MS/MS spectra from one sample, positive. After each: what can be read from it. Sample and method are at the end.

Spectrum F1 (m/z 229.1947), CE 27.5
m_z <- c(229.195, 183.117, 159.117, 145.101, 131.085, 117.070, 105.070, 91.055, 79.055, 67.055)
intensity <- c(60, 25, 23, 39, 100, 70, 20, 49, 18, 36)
annotation <- c("C17H25+ (precursor)", NA, "C12H15+ (C5H10 lost)", "C11H13+ (C6H12 lost)", "C10H11+ (C7H14 lost)", "C9H9+", "C8H9+", "C7H7+", "C6H7+", "C5H7+")
What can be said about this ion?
Ion formula C17H25+; adduct and structure open.

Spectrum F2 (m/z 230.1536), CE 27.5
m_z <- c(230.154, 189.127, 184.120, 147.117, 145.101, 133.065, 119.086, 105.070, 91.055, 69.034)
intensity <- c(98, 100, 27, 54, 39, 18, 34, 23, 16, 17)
annotation <- c("C15H20NO+ (precursor)", "C13H17O+ (C2H3N lost)", NA, "C11H15+ (C4H5NO lost)", "C11H13+ (C4H7NO lost)", "C9H9O+ (C6H11N lost)", "C9H11+", "C8H9+", "C7H7+", "C4H5O+")
Best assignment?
Ion formula C15H20NO+; adduct and structure open.

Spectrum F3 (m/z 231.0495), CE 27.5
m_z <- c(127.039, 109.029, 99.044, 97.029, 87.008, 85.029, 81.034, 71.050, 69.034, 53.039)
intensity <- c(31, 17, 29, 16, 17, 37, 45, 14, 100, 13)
annotation <- c("C6H7O3+", "C6H5O2+", "C5H7O2+", "C5H5O2+", "C3H3O3+", "C4H5O2+", "C5H5O+", "C4H7O+", "C4H5O+", "C4H5+")
Which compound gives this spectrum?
Ion formula C9H11O7+; adduct and structure open.
Ranked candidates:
- O=C(O)CC(=O)OCC1OC(O)C(O)C(O)C1O as [M+H-2H2O]+ (44%)
- O=C1CC(=O)OC2C(O)C(O)OC(CO1)C2O as [M+H-H2O]+ (5%)
- not listed (51%)

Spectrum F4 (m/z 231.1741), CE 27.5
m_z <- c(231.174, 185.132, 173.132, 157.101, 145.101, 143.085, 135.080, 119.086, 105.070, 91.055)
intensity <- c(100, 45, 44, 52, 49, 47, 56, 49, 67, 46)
annotation <- c("C16H23O+ (precursor)", "C14H17+ (C2H6O lost)", "C13H17+ (C3H6O lost)", "C12H13+ (C4H10O lost)", "C11H13+ (C5H10O lost)", "C11H11+ (C5H12O lost)", "C9H11O+ (C7H12 lost)", "C9H11+", "C8H9+", "C7H7+")
Annotation?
Ion formula C16H23O+; adduct and structure open.

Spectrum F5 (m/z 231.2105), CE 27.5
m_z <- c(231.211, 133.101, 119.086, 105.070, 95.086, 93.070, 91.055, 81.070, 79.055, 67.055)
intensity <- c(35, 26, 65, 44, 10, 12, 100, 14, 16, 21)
annotation <- c("C17H27+ (precursor)", "C10H13+ (C7H14 lost)", "C9H11+", "C8H9+", "C7H11+", "C7H9+", "C7H7+", "C6H9+", "C6H7+", "C5H7+")
What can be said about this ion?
Ion formula C17H27+; adduct and structure open.

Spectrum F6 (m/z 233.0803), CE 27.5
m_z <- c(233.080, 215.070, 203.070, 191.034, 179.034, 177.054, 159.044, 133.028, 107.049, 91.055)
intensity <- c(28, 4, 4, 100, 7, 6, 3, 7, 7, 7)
annotation <- c("C13H13O4+ (precursor)", NA, NA, "C10H7O4+ (C3H6 lost)", "C9H7O4+ (C4H6 lost)", "C10H9O3+ (C3H4O lost)", NA, "C8H5O2+", "C7H7O+", "C7H7+")
What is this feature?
Ion formula C13H13O4+; adduct and structure open.

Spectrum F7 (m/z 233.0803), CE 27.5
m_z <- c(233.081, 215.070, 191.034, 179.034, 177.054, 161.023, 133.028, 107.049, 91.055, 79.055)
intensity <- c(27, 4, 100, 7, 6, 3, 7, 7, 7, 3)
annotation <- c("C13H13O4+ (precursor)", NA, "C10H7O4+ (C3H6 lost)", "C9H7O4+ (C4H6 lost)", "C10H9O3+ (C3H4O lost)", NA, "C8H5O2+", "C7H7O+", "C7H7+", NA)
What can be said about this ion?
Ion formula C13H13O4+; adduct and structure open.

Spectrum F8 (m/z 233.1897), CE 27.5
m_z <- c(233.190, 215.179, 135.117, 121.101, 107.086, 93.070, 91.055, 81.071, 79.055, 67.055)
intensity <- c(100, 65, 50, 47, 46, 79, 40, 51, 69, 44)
annotation <- c("C16H25O+ (precursor)", "C16H23+ (H2O lost)", "C10H15+ (C6H10O lost)", "C9H13+", "C8H11+", "C7H9+", "C7H7+", "C6H9+", "C6H7+", "C5H7+")
Annotation?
Ion formula C16H25O+; adduct and structure open.

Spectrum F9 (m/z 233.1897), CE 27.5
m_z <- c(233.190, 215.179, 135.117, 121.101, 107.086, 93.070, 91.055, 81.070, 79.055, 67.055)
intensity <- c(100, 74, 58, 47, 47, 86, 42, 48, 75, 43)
annotation <- c("C16H25O+ (precursor)", "C16H23+ (H2O lost)", "C10H15+ (C6H10O lost)", "C9H13+", "C8H11+", "C7H9+", "C7H7+", "C6H9+", "C6H7+", "C5H7+")
Which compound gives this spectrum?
Ion formula C16H25O+; adduct and structure open.

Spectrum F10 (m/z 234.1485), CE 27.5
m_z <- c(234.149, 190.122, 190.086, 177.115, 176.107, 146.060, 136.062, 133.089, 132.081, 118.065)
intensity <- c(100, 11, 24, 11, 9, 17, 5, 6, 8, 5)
annotation <- c("C14H20NO2+ (precursor)", "C12H16NO+ (C2H4O lost)", "C11H12NO2+ (C3H8 lost)", NA, "C11H14NO+ (C3H6O lost)", "C9H8NO+ (C5H12O lost)", NA, NA, "C9H10N+", "C8H8N+")
What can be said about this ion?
Ion formula C14H20NO2+; adduct and structure open.

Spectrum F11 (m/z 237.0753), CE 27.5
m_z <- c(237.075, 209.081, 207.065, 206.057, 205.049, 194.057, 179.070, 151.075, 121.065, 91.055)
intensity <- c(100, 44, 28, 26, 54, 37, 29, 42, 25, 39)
annotation <- c("C12H13O5+ (precursor)", "C11H13O4+ (CO lost)", "C11H11O4+ (CH2O lost)", "C11H10O4+•", "C11H9O4+ (CH4O lost)", "C10H10O4+•", "C10H11O3+ (C2H2O2 lost)", "C9H11O2+ (C3H2O3 lost)", "C8H9O+", "C7H7+")
Annotation?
C12H13O5+; most likely C12H12O5 as [M+H]+. No structure assigned.
Ranked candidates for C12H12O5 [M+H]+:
- Dillapional, COc1c(C=CC=O)cc2c(c1OC)OCO2 (16%)
- Apional, COc1cc(C=CC=O)c(OC)c2c1OCO2 (14%)
- COc1cc2c(c(OC)c1C=CC=O)OCO2 (in silico) (3%)
- not listed (67%)

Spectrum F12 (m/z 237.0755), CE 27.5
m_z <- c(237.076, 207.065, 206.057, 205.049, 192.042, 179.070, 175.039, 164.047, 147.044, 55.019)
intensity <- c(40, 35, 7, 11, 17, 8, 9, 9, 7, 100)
annotation <- c("C12H13O5+ (precursor)", "C11H11O4+ (CH2O lost)", NA, "C11H9O4+ (CH4O lost)", "C10H8O4+•", "C10H11O3+ (C2H2O2 lost)", "C10H7O3+ (C2H6O2 lost)", NA, "C9H7O2+ (C3H6O3 lost)", "C3H3O+")
Annotation?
Ion formula C12H13O5+; adduct and structure open.

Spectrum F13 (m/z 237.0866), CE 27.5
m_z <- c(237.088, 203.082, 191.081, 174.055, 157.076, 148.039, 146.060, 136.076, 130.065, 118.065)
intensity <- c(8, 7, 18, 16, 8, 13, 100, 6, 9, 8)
annotation <- c("C11H13N2O4+ (precursor)", NA, "C10H11N2O2+ (CH2O2 lost)", "C10H8NO2+ (CH5NO2 lost)", "C10H9N2+ (CH4O4 lost)", "C8H6NO2+ (C3H7NO2 lost)", "C9H8NO+ (C2H5NO3 lost)", "C8H10NO+", "C9H8N+", "C8H8N+")
Best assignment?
C11H13N2O4+; most likely C11H12N2O4 as [M+H]+. No structure assigned.
Ranked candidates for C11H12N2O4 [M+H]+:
- O=C(O)C1CC2(OO)c3ccccc3NC2N1 (22%)
- NC(CC12OOC1Nc1ccccc12)C(=O)O (11%)
- Formylkynurenine, NC(CC(=O)c1ccccc1NC=O)C(=O)O (8%)
- O=C(O)C1CC2c3ccccc3N(O)C2(O)N1 (7%)
- 2-amino-3-[(3S)-3-hydroperoxyindol-3-yl]propanoic acid, NC(CC1(OO)C=Nc2ccccc21)C(=O)O (6%)
- not listed (46%)

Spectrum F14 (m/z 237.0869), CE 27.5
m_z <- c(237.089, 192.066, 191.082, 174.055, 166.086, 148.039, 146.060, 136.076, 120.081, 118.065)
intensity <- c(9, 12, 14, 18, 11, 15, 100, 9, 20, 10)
annotation <- c("C11H13N2O4+ (precursor)", "C10H10NO3+ (CH3NO lost)", "C10H11N2O2+ (CH2O2 lost)", "C10H8NO2+ (CH5NO2 lost)", "C9H12NO2+ (C2HNO2 lost)", "C8H6NO2+ (C3H7NO2 lost)", "C9H8NO+ (C2H5NO3 lost)", "C8H10NO+", "C8H10N+", "C8H8N+")
Which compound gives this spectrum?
C11H13N2O4+; most likely C11H12N2O4 as [M+H]+. No structure assigned.
Ranked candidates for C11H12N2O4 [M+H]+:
- O=C(O)C1CC2(OO)c3ccccc3NC2N1 (21%)
- NC(CC12OOC1Nc1ccccc12)C(=O)O (11%)
- Formylkynurenine, NC(CC(=O)c1ccccc1NC=O)C(=O)O (8%)
- O=C(O)C1CC2c3ccccc3N(O)C2(O)N1 (7%)
- 2-amino-3-[(3S)-3-hydroperoxyindol-3-yl]propanoic acid, NC(CC1(OO)C=Nc2ccccc21)C(=O)O (6%)
- not listed (47%)

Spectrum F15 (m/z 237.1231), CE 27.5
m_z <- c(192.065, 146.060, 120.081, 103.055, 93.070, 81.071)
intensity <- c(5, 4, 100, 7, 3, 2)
annotation <- c("C10H10NO3+ (C2H7N lost)", NA, "C8H10N+", "C8H7+", NA, NA)
Identity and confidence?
C12H17N2O3+; most likely C12H16N2O3 as [M+H]+. No structure assigned. Likely class: Carboxylic acids and derivatives.
Ranked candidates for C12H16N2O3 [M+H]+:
- 2-(ethylcarbamoylamino)-3-phenylpropanoic acid, CCNC(=O)NC(Cc1ccccc1)C(=O)O (14%)
- Ala-phe, CC(N)C(=O)NC(Cc1ccccc1)C(=O)O (11%)
- beta-Ala-Phe, NCCC(=O)NC(Cc1ccccc1)C(=O)O (5%)
- not listed (70%)

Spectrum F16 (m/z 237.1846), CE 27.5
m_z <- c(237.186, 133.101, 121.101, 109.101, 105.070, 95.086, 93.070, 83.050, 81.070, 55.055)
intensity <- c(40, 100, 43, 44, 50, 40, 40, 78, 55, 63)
annotation <- c("C15H25O2+ (precursor)", "C10H13+", "C9H13+", "C8H13+", "C8H9+", "C7H11+", "C7H9+", "C5H7O+", "C6H9+", "C4H7+")
Best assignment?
Ion formula C15H25O2+; adduct and structure open.

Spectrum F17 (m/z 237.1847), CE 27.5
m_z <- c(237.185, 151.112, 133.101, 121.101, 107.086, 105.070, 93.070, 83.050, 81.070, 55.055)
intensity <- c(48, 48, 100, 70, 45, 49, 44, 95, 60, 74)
annotation <- c("C15H25O2+ (precursor)", "C10H15O+ (C5H10O lost)", "C10H13+", "C9H13+", "C8H11+", "C8H9+", "C7H9+", "C5H7O+", "C6H9+", "C4H7+")
Best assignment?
Ion formula C15H25O2+; adduct and structure open.

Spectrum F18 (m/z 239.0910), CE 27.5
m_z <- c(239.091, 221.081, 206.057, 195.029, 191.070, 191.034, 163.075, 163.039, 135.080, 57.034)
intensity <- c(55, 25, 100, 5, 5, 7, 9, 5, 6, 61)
annotation <- c("C12H15O5+ (precursor)", "C12H13O4+ (H2O lost)", "C11H10O4+•", "C9H7O5+ (C3H8 lost)", "C11H11O3+ (CH4O2 lost)", "C10H7O4+ (C2H8O lost)", "C10H11O2+ (C2H4O3 lost)", "C9H7O3+ (C3H8O2 lost)", "C9H11O+", "C3H5O+")
Identity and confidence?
C12H15O5+; most likely C12H14O5 as [M+H]+. No structure assigned.
Ranked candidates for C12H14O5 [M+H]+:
- 1-(2,3,4-trihydroxy-5-propanoylphenyl)propan-1-one, CCC(=O)c1cc(C(=O)CC)c(O)c(O)c1O (10%)
- CCC(=O)c1c(OC)cc2c(c1OC)OCO2 (in silico) (9%)
- 1-(4,7-Dimethoxy-2H-1,3-benzodioxol-5-yl)propan-1-one, CCC(=O)c1cc(OC)c2c(c1OC)OCO2 (7%)
- not listed (74%)

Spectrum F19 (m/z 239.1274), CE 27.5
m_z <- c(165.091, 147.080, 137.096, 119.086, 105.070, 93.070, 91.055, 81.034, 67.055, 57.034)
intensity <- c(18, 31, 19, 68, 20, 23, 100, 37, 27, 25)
annotation <- c("C10H13O2+ (C3H6O2 lost)", "C10H11O+ (C3H8O3 lost)", "C9H13O+", "C9H11+", "C8H9+", "C7H9+", "C7H7+", "C5H5O+", "C5H7+", "C3H5O+")
Best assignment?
Ion formula C13H19O4+; adduct and structure open.

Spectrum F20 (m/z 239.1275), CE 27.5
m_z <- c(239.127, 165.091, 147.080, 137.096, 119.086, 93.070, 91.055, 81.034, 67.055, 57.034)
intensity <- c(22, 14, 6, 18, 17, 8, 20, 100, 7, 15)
annotation <- c("C13H19O4+ (precursor)", "C10H13O2+ (C3H6O2 lost)", "C10H11O+ (C3H8O3 lost)", "C9H13O+", "C9H11+", "C7H9+", "C7H7+", "C5H5O+", "C5H7+", "C3H5O+")
What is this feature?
Ion formula C13H19O4+; adduct and structure open.

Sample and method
Study organism: Oenanthe javanica
MS platform: Q Exactive
Dataset: Reference metabolome of Oenanthe javanica, several tissues, redundant spectra removed
